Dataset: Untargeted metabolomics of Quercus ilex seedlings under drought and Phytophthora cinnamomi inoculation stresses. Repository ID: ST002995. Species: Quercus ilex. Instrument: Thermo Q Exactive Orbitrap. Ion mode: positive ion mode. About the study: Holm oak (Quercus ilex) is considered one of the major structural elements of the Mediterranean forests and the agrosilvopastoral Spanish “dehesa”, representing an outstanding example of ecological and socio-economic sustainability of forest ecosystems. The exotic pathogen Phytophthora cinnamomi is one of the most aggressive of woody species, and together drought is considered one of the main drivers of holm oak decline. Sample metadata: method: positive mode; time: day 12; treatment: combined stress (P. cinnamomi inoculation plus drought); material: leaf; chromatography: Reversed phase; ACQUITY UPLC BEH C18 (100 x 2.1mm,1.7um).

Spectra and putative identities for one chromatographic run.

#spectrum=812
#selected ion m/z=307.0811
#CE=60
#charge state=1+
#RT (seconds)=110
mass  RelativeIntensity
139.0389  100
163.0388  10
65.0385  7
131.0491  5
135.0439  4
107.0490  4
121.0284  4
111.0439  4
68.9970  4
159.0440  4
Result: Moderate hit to Epigallocatechin, Oc1cc(O)c2c(c1)OC(c1cc(O)c(O)c(O)c1)C(O)C2; C15H14O7 as [M+H]+. The formula is firmer than the structure.

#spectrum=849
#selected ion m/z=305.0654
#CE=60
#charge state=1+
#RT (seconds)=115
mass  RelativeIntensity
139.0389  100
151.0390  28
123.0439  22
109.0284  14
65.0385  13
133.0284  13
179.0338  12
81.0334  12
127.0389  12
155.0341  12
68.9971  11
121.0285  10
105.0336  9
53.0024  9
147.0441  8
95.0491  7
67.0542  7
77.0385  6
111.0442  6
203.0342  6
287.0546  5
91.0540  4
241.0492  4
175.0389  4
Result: Likely formula C15H12O7 ([M+H]+, ion C15H13O7+).

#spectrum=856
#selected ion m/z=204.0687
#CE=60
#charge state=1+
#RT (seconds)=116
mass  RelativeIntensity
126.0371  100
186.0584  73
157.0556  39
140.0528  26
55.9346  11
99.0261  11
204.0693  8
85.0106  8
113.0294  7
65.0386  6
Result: Best ion formula, uncertain: C8H14NO3S+.

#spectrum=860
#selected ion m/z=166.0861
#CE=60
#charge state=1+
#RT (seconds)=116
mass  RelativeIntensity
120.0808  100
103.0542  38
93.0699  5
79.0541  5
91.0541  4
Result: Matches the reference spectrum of Phenylalanine. Formula C9H11NO2, ion [M+H]+, structure NC(Cc1ccccc1)C(=O)O.

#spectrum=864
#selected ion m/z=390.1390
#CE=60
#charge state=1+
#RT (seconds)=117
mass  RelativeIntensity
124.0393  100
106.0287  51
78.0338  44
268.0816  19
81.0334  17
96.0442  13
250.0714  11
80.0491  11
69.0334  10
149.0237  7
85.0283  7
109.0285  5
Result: Likely formula C16H23NO10 ([M+H]+, ion C16H24NO10+).
Chance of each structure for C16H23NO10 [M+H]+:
- O=C(OCC1OC(OCC(O)C(O)CO)C(O)C(O)C1O)c1cccnc1 (in silico) 22%
- something else 78%

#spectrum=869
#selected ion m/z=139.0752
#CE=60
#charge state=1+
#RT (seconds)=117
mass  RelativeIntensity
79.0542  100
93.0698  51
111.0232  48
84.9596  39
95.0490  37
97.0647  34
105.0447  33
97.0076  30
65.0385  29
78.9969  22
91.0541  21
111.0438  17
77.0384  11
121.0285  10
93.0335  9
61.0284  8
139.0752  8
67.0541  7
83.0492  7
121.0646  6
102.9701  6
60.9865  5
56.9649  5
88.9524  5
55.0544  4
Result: Ion formula C8H11O2+; adduct and structure open.

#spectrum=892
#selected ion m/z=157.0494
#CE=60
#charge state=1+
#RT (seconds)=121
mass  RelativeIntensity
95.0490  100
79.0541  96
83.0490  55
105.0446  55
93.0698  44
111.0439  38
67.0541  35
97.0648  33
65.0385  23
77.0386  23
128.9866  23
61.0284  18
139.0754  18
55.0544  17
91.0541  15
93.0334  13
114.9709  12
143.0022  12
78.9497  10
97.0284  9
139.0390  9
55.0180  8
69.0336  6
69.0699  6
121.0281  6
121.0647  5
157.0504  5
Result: Ion formula C7H9O4+; adduct and structure open. May be an in-source fragment.

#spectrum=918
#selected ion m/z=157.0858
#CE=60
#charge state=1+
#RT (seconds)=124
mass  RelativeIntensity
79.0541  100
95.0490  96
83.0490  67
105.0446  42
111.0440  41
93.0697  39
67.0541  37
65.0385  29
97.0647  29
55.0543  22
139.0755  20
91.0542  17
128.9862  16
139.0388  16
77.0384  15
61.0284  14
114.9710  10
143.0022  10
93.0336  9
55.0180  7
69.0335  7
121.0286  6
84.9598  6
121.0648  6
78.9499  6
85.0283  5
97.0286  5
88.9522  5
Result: Likely formula C8H12O3 ([M+H]+, ion C8H13O3+).

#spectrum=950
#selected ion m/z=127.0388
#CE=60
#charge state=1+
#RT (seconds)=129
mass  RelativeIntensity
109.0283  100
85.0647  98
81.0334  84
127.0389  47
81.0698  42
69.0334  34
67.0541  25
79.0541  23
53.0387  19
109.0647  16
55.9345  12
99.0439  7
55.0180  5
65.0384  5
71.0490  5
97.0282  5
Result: Ion formula C6H7O3+; adduct and structure open. May be an in-source fragment.

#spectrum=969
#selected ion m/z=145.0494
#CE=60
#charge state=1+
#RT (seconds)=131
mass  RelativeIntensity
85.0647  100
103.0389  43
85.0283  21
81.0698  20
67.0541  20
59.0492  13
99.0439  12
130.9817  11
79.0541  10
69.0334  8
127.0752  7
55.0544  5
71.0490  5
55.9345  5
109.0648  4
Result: Ion formula C6H9O4+; adduct and structure open.

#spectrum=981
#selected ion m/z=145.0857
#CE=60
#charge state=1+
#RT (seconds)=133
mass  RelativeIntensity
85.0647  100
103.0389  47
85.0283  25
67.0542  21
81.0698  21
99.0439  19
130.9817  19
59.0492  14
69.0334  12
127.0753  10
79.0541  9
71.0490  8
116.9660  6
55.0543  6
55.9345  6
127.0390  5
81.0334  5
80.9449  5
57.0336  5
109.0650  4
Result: Likely formula C7H12O3 ([M+H]+, ion C7H13O3+).

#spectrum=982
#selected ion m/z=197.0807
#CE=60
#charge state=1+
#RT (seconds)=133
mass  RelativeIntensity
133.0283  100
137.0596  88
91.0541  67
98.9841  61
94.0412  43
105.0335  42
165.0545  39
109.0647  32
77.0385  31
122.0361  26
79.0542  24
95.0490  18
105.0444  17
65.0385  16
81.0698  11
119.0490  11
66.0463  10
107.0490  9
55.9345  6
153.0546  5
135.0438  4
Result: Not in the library, but it fragments like Dimethyl phthalate (COC(=O)c1ccccc1C(=O)OC) offset by +2.0157 = +H2. (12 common, 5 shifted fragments) So [M+H]+ of C10H12O4. The formula is firmer than the structure.
